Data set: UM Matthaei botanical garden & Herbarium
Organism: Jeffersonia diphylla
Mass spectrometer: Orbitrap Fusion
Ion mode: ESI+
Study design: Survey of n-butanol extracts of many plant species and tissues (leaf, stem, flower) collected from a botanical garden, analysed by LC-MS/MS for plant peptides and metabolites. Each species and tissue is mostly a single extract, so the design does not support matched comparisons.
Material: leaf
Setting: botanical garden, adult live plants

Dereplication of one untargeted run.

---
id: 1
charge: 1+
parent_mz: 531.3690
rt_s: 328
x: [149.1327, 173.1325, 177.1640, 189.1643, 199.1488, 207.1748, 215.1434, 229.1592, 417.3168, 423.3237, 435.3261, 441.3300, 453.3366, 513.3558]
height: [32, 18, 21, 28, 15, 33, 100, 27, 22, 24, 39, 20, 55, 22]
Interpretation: The ion is C32H51O6+.
Peak formulas, by exact mass: 177.1640 = C13H21+ | 199.1488 = C15H19+ | 207.1748 = C14H23O+ | 215.1434 = C15H19O+ | 229.1592 = C16H21O+ | 417.3168 = C30H41O+ | 435.3261 = C30H43O2+ loss of C2H8O4 | 453.3366 = C30H45O3+ loss of C2H6O3 | 513.3558 = C32H49O5+ loss of H2O

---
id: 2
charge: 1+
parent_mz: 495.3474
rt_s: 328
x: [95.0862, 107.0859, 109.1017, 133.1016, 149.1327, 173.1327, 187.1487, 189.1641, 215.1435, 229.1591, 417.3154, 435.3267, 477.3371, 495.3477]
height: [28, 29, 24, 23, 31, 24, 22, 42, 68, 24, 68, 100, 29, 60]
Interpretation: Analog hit: 2a-Acetoxy-3,22-stictandione | CC(=O)OC1CC2(C)C(CCC3(C)C2CCC2C4(C)CCC(C)(C)C(=O)C4CCC23C)C(C)(C)C1=O | [M+H]+ | delta -4.0313 | -H4. Formula C32H46O4, [M+H]+. The formula is firmer than the structure.
Peak formulas, by exact mass: 95.0862 = C7H11+ | 107.0859 = C8H11+ | 109.1017 = C8H13+ | 215.1435 = C15H19O+ | 229.1591 = C16H21O+ | 417.3154 = C30H41O+ loss of C2H6O3 | 435.3267 = C30H43O2+ loss of C2H4O2 | 495.3477 = C32H47O4+ precursor

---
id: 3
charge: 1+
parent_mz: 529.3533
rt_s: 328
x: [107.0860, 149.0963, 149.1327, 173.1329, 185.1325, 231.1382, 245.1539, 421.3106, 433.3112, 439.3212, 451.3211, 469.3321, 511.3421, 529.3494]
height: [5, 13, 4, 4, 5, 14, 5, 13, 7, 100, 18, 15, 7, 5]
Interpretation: The ion is C32H49O6+.
Peak formulas, by exact mass: 107.0860 = C8H11+ | 149.0963 = C10H13O+ | 185.1325 = C14H17+ | 231.1382 = C15H19O2+ | 245.1539 = C16H21O2+ | 421.3106 = C29H41O2+ | 433.3112 = C30H41O2+ loss of C2H8O4 | 439.3212 = C29H43O3+ loss of C3H6O3 | 451.3211 = C30H43O3+ loss of C2H6O3 | 469.3321 = C30H45O4+ loss of C2H4O2 | 511.3421 = C32H47O5+ loss of H2O | 529.3494 = C32H49O6+ precursor

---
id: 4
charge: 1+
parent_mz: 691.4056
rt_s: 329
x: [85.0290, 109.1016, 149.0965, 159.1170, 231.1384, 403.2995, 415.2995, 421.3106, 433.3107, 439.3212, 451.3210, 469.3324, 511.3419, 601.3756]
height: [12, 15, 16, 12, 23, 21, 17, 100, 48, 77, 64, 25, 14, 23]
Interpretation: The ion is C38H59O11+.
Peak formulas, by exact mass: 85.0290 = C4H5O2+ | 109.1016 = C8H13+ | 149.0965 = C10H13O+ | 231.1384 = C15H19O2+ | 403.2995 = C29H39O+ | 421.3106 = C29H41O2+ | 433.3107 = C30H41O2+ | 439.3212 = C29H43O3+ | 451.3210 = C30H43O3+ | 469.3324 = C30H45O4+ | 511.3419 = C32H47O5+ | 601.3756 = C35H53O8+ loss of C3H6O3

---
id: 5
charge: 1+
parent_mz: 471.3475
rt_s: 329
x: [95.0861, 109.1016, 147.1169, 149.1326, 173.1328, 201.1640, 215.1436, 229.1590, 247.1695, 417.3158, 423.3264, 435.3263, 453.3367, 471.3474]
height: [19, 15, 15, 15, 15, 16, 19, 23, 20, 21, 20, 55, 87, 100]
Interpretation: The ion is C30H47O4+. Class: Prenol lipids.
Peak formulas, by exact mass: 95.0861 = C7H11+ | 109.1016 = C8H13+ | 215.1436 = C15H19O+ | 229.1590 = C16H21O+ | 247.1695 = C16H23O2+ | 417.3158 = C30H41O+ loss of 3 H2O | 423.3264 = C29H43O2+ loss of CH4O2 | 435.3263 = C30H43O2+ loss of 2 H2O | 453.3367 = C30H45O3+ loss of H2O | 471.3474 = C30H47O4+ precursor

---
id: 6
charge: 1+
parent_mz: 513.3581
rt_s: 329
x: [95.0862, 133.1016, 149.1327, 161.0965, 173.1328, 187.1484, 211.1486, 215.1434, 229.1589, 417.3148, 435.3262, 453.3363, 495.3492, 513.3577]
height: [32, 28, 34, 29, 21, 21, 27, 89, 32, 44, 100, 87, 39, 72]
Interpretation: The ion is C32H49O5+.
Peak formulas, by exact mass: 95.0862 = C7H11+ | 161.0965 = C11H13O+ | 211.1486 = C16H19+ | 215.1434 = C15H19O+ | 229.1589 = C16H21O+ | 417.3148 = C30H41O+ loss of C2H8O4 | 435.3262 = C30H43O2+ loss of C2H6O3 | 453.3363 = C30H45O3+ loss of C2H4O2 | 495.3492 = C32H47O4+ loss of H2O | 513.3577 = C32H49O5+ precursor

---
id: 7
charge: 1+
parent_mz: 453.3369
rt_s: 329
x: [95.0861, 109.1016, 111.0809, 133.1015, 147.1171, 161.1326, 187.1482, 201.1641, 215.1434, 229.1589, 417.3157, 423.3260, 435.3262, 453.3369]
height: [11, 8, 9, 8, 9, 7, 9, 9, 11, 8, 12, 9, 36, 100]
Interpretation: The ion is C30H45O3+. May be an in-source fragment.
Peak formulas, by exact mass: 95.0861 = C7H11+ | 109.1016 = C8H13+ | 111.0809 = C7H11O+ | 215.1434 = C15H19O+ | 229.1589 = C16H21O+ | 417.3157 = C30H41O+ loss of 2 H2O | 423.3260 = C29H43O2+ loss of CH2O | 435.3262 = C30H43O2+ loss of H2O | 453.3369 = C30H45O3+ precursor

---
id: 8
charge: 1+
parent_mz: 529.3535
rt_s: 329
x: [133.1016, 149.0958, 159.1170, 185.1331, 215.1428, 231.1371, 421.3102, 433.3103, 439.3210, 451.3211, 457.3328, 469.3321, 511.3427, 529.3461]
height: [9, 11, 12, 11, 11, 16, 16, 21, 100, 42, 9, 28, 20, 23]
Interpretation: The ion is C32H49O6+.
Peak formulas, by exact mass: 149.0958 = C10H13O+ | 185.1331 = C14H17+ | 215.1428 = C15H19O+ | 231.1371 = C15H19O2+ | 421.3102 = C29H41O2+ | 433.3103 = C30H41O2+ loss of C2H8O4 | 439.3210 = C29H43O3+ loss of C3H6O3 | 451.3211 = C30H43O3+ loss of C2H6O3 | 457.3328 = C29H45O4+ loss of C3H4O2 | 469.3321 = C30H45O4+ loss of C2H4O2 | 511.3427 = C32H47O5+ loss of H2O

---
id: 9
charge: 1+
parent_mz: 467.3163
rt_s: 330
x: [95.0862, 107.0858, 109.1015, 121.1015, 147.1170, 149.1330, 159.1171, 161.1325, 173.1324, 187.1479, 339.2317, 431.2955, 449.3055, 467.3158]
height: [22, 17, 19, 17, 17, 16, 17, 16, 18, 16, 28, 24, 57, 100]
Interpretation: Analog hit: Asiatic Acid | CC1CCC2(C(=O)O)CCC3(C)C(=CCC4C5(C)CC(O)C(O)C(C)(CO)C5CCC43C)C2C1C | [M+H-H2O]+ | delta -4.0313 | -H4. That gives C30H43O4+. The scaffold is a hypothesis.
Peak formulas, by exact mass: 95.0862 = C7H11+ | 107.0858 = C8H11+ | 109.1015 = C8H13+ | 431.2955 = C30H39O2+ loss of 2 H2O | 449.3055 = C30H41O3+ loss of H2O | 467.3158 = C30H43O4+ precursor

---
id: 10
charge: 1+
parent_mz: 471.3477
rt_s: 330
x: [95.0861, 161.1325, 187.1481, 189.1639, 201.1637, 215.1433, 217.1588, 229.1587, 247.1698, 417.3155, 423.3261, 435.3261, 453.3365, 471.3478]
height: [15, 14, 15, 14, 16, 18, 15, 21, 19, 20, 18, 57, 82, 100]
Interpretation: The ion is C30H47O4+. Class: Prenol lipids.
Peak formulas, by exact mass: 95.0861 = C7H11+ | 215.1433 = C15H19O+ | 217.1588 = C15H21O+ | 229.1587 = C16H21O+ | 247.1698 = C16H23O2+ | 417.3155 = C30H41O+ loss of 3 H2O | 423.3261 = C29H43O2+ loss of CH4O2 | 435.3261 = C30H43O2+ loss of 2 H2O | 453.3365 = C30H45O3+ loss of H2O | 471.3478 = C30H47O4+ precursor

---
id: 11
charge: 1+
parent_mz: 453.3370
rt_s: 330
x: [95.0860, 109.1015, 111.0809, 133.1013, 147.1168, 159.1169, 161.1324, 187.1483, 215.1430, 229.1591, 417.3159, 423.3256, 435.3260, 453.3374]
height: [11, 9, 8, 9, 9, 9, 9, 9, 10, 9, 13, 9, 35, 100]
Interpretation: The ion is C30H45O3+. May be an in-source fragment.
Peak formulas, by exact mass: 95.0860 = C7H11+ | 109.1015 = C8H13+ | 111.0809 = C7H11O+ | 215.1430 = C15H19O+ | 229.1591 = C16H21O+ | 417.3159 = C30H41O+ loss of 2 H2O | 423.3256 = C29H43O2+ loss of CH2O | 435.3260 = C30H43O2+ loss of H2O | 453.3374 = C30H45O3+ precursor

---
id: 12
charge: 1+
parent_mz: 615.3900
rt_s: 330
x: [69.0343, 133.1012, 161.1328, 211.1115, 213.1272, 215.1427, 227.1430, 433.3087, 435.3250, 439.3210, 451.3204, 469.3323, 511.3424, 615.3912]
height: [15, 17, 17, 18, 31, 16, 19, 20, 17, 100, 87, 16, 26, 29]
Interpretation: The ion is C36H55O8+.
Peak formulas, by exact mass: 69.0343 = C4H5O+ | 211.1115 = C15H15O+ | 213.1272 = C15H17O+ | 215.1427 = C15H19O+ | 227.1430 = C16H19O+ | 433.3087 = C30H41O2+ | 435.3250 = C30H43O2+ | 439.3210 = C29H43O3+ | 451.3204 = C30H43O3+ | 469.3323 = C30H45O4+ | 511.3424 = C32H47O5+ | 615.3912 = C36H55O8+ precursor

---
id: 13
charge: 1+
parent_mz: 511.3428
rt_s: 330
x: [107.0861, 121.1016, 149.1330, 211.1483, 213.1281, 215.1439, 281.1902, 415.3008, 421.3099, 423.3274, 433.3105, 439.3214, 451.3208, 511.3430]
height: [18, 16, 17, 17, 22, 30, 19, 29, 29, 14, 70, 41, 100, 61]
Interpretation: The ion is C32H47O5+.
Peak formulas, by exact mass: 107.0861 = C8H11+ | 211.1483 = C16H19+ | 213.1281 = C15H17O+ | 215.1439 = C15H19O+ | 281.1902 = C20H25O+ | 415.3008 = C30H39O+ loss of C2H8O4 | 421.3099 = C29H41O2+ loss of C3H6O3 | 423.3274 = C29H43O2+ loss of C3H4O3 | 433.3105 = C30H41O2+ loss of C2H6O3 | 439.3214 = C29H43O3+ loss of C3H4O2 | 451.3208 = C30H43O3+ loss of C2H4O2 | 511.3430 = C32H47O5+ precursor

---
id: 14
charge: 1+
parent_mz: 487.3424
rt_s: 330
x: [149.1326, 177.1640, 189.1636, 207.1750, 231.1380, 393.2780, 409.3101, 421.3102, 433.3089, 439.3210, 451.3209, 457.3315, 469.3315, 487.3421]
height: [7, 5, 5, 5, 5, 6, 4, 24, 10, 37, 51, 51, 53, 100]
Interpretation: The ion is C30H47O5+.
Peak formulas, by exact mass: 177.1640 = C13H21+ | 207.1750 = C14H23O+ | 231.1380 = C15H19O2+ | 393.2780 = C27H37O2+ loss of C3H10O3 | 409.3101 = C28H41O2+ loss of C2H6O3 | 421.3102 = C29H41O2+ loss of CH6O3 | 433.3089 = C30H41O2+ loss of 3 H2O | 439.3210 = C29H43O3+ loss of CH4O2 | 451.3209 = C30H43O3+ loss of 2 H2O | 457.3315 = C29H45O4+ loss of CH2O | 469.3315 = C30H45O4+ loss of H2O | 487.3421 = C30H47O5+ precursor

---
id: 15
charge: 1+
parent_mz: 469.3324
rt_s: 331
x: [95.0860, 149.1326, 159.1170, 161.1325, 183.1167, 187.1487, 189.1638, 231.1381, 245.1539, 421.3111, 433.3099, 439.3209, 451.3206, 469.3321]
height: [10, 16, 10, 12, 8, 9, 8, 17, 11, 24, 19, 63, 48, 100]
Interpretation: The ion is C30H45O4+.
Peak formulas, by exact mass: 95.0860 = C7H11+ | 183.1167 = C14H15+ | 231.1381 = C15H19O2+ | 245.1539 = C16H21O2+ | 421.3111 = C29H41O2+ loss of CH4O2 | 433.3099 = C30H41O2+ loss of 2 H2O | 439.3209 = C29H43O3+ loss of CH2O | 451.3206 = C30H43O3+ loss of H2O | 469.3321 = C30H45O4+ precursor

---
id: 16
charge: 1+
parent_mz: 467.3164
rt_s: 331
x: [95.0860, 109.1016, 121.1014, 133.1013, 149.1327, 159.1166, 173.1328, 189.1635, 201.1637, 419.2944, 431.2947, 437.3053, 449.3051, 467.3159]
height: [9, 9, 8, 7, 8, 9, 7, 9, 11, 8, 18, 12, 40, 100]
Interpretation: The ion is C30H43O4+.
Peak formulas, by exact mass: 95.0860 = C7H11+ | 109.1016 = C8H13+ | 419.2944 = C29H39O2+ loss of CH4O2 | 431.2947 = C30H39O2+ loss of 2 H2O | 437.3053 = C29H41O3+ loss of CH2O | 449.3051 = C30H41O3+ loss of H2O | 467.3159 = C30H43O4+ precursor

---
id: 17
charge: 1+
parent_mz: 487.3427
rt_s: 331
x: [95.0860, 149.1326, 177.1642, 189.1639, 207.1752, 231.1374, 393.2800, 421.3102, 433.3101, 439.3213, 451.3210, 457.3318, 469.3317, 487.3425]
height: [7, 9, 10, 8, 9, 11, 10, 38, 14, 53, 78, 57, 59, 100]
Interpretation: The ion is C30H47O5+.
Peak formulas, by exact mass: 95.0860 = C7H11+ | 177.1642 = C13H21+ | 207.1752 = C14H23O+ | 231.1374 = C15H19O2+ | 393.2800 = C27H37O2+ loss of C3H10O3 | 421.3102 = C29H41O2+ loss of CH6O3 | 433.3101 = C30H41O2+ loss of 3 H2O | 439.3213 = C29H43O3+ loss of CH4O2 | 451.3210 = C30H43O3+ loss of 2 H2O | 457.3318 = C29H45O4+ loss of CH2O | 469.3317 = C30H45O4+ loss of H2O | 487.3425 = C30H47O5+ precursor

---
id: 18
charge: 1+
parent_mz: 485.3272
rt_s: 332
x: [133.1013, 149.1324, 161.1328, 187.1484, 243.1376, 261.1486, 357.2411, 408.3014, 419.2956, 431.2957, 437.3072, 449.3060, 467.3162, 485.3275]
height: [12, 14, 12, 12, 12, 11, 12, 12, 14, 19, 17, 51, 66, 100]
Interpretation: The ion is C30H45O5+.
Peak formulas, by exact mass: 243.1376 = C16H19O2+ | 261.1486 = C16H21O3+ | 357.2411 = C23H33O3+ | 408.3014 = C28H40O2+• | 419.2956 = C29H39O2+ loss of CH6O3 | 431.2957 = C30H39O2+ loss of 3 H2O | 437.3072 = C29H41O3+ loss of CH4O2 | 449.3060 = C30H41O3+ loss of 2 H2O | 467.3162 = C30H43O4+ loss of H2O | 485.3275 = C30H45O5+ precursor

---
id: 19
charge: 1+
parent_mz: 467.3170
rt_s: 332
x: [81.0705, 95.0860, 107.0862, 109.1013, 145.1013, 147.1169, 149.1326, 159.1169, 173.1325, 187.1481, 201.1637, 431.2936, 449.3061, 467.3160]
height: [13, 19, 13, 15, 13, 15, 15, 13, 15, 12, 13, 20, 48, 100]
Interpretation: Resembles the [M+H-H2O]+ spectrum of Asiatic Acid (CC1CCC2(C(=O)O)CCC3(C)C(=CCC4C5(C)CC(O)C(O)C(C)(CO)C5CCC43C)C2C1C, m/z 471.3469); the precursor differs by -H4. That gives C30H43O4+. Treat the relationship as a lead only. Co-elutes with 18, which gives this ion as a fragment: possibly formed in the source.
Peak formulas, by exact mass: 81.0705 = C6H9+ | 95.0860 = C7H11+ | 107.0862 = C8H11+ | 109.1013 = C8H13+ | 145.1013 = C11H13+ | 431.2936 = C30H39O2+ loss of 2 H2O | 449.3061 = C30H41O3+ loss of H2O | 467.3160 = C30H43O4+ precursor

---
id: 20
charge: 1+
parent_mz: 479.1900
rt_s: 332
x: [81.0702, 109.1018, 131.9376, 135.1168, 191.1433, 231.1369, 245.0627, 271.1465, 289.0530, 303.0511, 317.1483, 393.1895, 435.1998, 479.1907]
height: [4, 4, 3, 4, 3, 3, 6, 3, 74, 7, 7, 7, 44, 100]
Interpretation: Likely formula C22H32O10 ([M+Na]+, ion C22H32NaO10+).
Structure candidates for C22H32O10 [M+Na]+, most likely first: CC1=CC(=O)CC(C)(C)C1C=CC(C)OC1OC(COC(=O)CC(=O)O)C(O)C(O)C1O (in silico) (0.16) | CC(=O)C=CC1C(C)=CC(OC2OC(COC(=O)CC(=O)O)C(O)C(O)C2O)CC1(C)C (in silico) (0.03) | none of these (0.81)
Peak formulas, by exact mass: 81.0702 = C6H9+ | 109.1018 = C8H13+ | 135.1168 = C10H15+ | 191.1433 = C13H19O+ | 231.1369 = C13H20NaO2+ | 245.0627 = C8H14NaO7+ | 289.0530 = C9H14NaO9+ | 393.1895 = C19H30NaO7+ loss of C3H2O3 | 435.1998 = C21H32NaO8+ loss of CO2 | 479.1907 = C22H32NaO10+ precursor

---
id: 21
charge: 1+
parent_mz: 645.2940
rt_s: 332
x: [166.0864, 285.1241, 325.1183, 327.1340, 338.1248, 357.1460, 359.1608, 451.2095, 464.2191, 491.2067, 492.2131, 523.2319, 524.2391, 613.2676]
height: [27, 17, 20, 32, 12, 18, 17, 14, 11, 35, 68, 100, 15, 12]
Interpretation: Likely formula C35H40N4O8 ([M+H]+, ion C35H41N4O8+). Class: Tetrapyrroles and derivatives.
Structure candidates for C35H40N4O8 [M+H]+, most likely first: C=CC1=C(C)C(CC2=NC(=C3c4[nH]c(Cc5[nH]c(C=O)c(C)c5CCO)c(C)c4C(=O)C3C(=O)OC)C(CCC(=O)O)C2C)NC1=O (0.30) | none of these (0.70)
Peak formulas, by exact mass: 166.0864 = C9H12NO2+ | 285.1241 = C16H17N2O3+ | 325.1183 = C18H17N2O4+ | 327.1340 = C18H19N2O4+ | 338.1248 = C16H20NO7+ | 357.1460 = C19H21N2O5+ | 359.1608 = C19H23N2O5+ | 451.2095 = C22H31N2O8+ | 464.2191 = C26H30N3O5+ | 491.2067 = C29H31O7+ | 492.2131 = C27H30N3O6+ | 524.2391 = C28H34N3O7+ | 613.2676 = C34H37N4O7+ loss of CH4O

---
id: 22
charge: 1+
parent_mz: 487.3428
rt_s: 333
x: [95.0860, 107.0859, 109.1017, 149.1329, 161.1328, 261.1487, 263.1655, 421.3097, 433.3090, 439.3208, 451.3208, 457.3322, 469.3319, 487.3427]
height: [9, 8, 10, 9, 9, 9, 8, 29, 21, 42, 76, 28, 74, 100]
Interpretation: The ion is C30H47O5+.
Peak formulas, by exact mass: 95.0860 = C7H11+ | 107.0859 = C8H11+ | 109.1017 = C8H13+ | 261.1487 = C16H21O3+ | 263.1655 = C16H23O3+ | 421.3097 = C29H41O2+ loss of CH6O3 | 433.3090 = C30H41O2+ loss of 3 H2O | 439.3208 = C29H43O3+ loss of CH4O2 | 451.3208 = C30H43O3+ loss of 2 H2O | 457.3322 = C29H45O4+ loss of CH2O | 469.3319 = C30H45O4+ loss of H2O | 487.3427 = C30H47O5+ precursor

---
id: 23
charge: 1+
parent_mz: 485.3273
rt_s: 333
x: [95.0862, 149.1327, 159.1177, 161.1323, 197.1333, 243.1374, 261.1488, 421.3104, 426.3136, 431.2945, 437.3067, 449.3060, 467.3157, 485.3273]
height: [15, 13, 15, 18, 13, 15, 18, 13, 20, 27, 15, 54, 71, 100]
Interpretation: The ion is C30H45O5+.
Peak formulas, by exact mass: 95.0862 = C7H11+ | 197.1333 = C15H17+ | 243.1374 = C16H19O2+ | 261.1488 = C16H21O3+ | 421.3104 = C29H41O2+ loss of CH2O2 + H2O | 426.3136 = C28H42O3+• | 431.2945 = C30H39O2+ loss of 3 H2O | 437.3067 = C29H41O3+ loss of CH4O2 | 449.3060 = C30H41O3+ loss of 2 H2O | 467.3157 = C30H43O4+ loss of H2O | 485.3273 = C30H45O5+ precursor

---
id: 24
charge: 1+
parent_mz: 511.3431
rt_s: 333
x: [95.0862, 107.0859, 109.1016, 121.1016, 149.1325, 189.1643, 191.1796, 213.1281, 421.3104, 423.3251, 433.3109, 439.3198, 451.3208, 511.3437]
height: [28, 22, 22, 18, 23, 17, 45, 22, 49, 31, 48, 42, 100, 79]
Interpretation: The ion is C32H47O5+.
Peak formulas, by exact mass: 95.0862 = C7H11+ | 107.0859 = C8H11+ | 109.1016 = C8H13+ | 191.1796 = C14H23+ | 213.1281 = C15H17O+ | 421.3104 = C29H41O2+ loss of C3H6O3 | 423.3251 = C29H43O2+ loss of C3H4O3 | 433.3109 = C30H41O2+ loss of C2H6O3 | 439.3198 = C29H43O3+ loss of C3H4O2 | 451.3208 = C30H43O3+ loss of C2H4O2 | 511.3437 = C32H47O5+ precursor

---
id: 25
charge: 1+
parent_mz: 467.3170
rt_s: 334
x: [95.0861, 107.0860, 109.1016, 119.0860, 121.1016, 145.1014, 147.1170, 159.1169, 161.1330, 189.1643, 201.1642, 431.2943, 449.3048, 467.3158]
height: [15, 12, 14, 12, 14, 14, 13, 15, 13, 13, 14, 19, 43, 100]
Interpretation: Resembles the [M+H-H2O]+ spectrum of Asiatic Acid (CC1CCC2(C(=O)O)CCC3(C)C(=CCC4C5(C)CC(O)C(O)C(C)(CO)C5CCC43C)C2C1C, m/z 471.3469); the precursor differs by -H4. Ion formula C30H43O4+. The link is tentative. Co-elutes with 23, which gives this ion as a fragment: possibly formed in the source.
Peak formulas, by exact mass: 95.0861 = C7H11+ | 107.0860 = C8H11+ | 109.1016 = C8H13+ | 119.0860 = C9H11+ | 145.1014 = C11H13+ | 431.2943 = C30H39O2+ loss of 2 H2O | 449.3048 = C30H41O3+ loss of H2O | 467.3158 = C30H43O4+ precursor

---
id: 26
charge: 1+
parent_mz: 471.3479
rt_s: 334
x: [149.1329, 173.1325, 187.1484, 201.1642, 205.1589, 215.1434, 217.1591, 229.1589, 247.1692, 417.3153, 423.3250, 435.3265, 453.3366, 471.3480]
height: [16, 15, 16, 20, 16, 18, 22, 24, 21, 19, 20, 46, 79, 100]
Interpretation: Level 3: related to the [M+H-H2O]+ ion of Arjungenin, CC1(C)CCC2(C(=O)O)CCC3(C)C(=CCC4C5(C)CC(O)C(O)C(C)(CO)C5CCC43C)C2C1O, with -O (-15.9949 Da). Ion formula C30H47O4+. The scaffold is a hypothesis.
Peak formulas, by exact mass: 217.1591 = C15H21O+ | 229.1589 = C16H21O+ | 417.3153 = C30H41O+ loss of 3 H2O | 423.3250 = C29H43O2+ loss of CH4O2 | 435.3265 = C30H43O2+ loss of 2 H2O | 453.3366 = C30H45O3+ loss of H2O | 471.3480 = C30H47O4+ precursor

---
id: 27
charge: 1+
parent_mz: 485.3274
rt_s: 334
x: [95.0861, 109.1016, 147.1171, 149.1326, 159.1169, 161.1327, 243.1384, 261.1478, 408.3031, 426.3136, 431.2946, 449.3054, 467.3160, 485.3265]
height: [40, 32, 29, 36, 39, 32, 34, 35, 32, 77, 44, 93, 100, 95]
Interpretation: The ion is C30H45O5+. May be an in-source fragment.
Peak formulas, by exact mass: 95.0861 = C7H11+ | 109.1016 = C8H13+ | 243.1384 = C16H19O2+ | 261.1478 = C16H21O3+ | 408.3031 = C28H40O2+• | 426.3136 = C28H42O3+• | 431.2946 = C30H39O2+ loss of 3 H2O | 449.3054 = C30H41O3+ loss of 2 H2O | 467.3160 = C30H43O4+ loss of H2O | 485.3265 = C30H45O5+ precursor

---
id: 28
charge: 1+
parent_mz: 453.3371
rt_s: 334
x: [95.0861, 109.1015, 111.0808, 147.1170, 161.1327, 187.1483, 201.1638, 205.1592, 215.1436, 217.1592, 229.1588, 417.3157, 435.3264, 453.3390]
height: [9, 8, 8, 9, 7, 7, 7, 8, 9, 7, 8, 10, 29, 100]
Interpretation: The ion is C30H45O3+.
Peak formulas, by exact mass: 95.0861 = C7H11+ | 109.1015 = C8H13+ | 111.0808 = C7H11O+ | 215.1436 = C15H19O+ | 217.1592 = C15H21O+ | 229.1588 = C16H21O+ | 417.3157 = C30H41O+ loss of 2 H2O | 435.3264 = C30H43O2+ loss of H2O | 453.3390 = C30H45O3+ precursor

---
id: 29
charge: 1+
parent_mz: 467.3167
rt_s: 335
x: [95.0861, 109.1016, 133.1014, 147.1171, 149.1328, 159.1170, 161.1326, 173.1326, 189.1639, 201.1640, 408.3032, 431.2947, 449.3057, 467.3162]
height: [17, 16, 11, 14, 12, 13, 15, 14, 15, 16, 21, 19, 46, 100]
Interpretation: The ion is C30H43O4+.
Peak formulas, by exact mass: 95.0861 = C7H11+ | 109.1016 = C8H13+ | 408.3032 = C28H40O2+• | 431.2947 = C30H39O2+ loss of 2 H2O | 449.3057 = C30H41O3+ loss of H2O | 467.3162 = C30H43O4+ precursor

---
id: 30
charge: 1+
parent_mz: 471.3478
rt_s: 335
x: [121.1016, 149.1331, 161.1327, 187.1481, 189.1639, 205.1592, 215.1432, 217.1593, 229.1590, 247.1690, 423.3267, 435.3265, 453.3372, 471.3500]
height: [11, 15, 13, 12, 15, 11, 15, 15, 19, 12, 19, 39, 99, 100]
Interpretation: The ion is C30H47O4+. Class: Prenol lipids.
Peak formulas, by exact mass: 215.1432 = C15H19O+ | 217.1593 = C15H21O+ | 229.1590 = C16H21O+ | 247.1690 = C16H23O2+ | 423.3267 = C29H43O2+ loss of CH4O2 | 435.3265 = C30H43O2+ loss of 2 H2O | 453.3372 = C30H45O3+ loss of H2O | 471.3500 = C30H47O4+ precursor
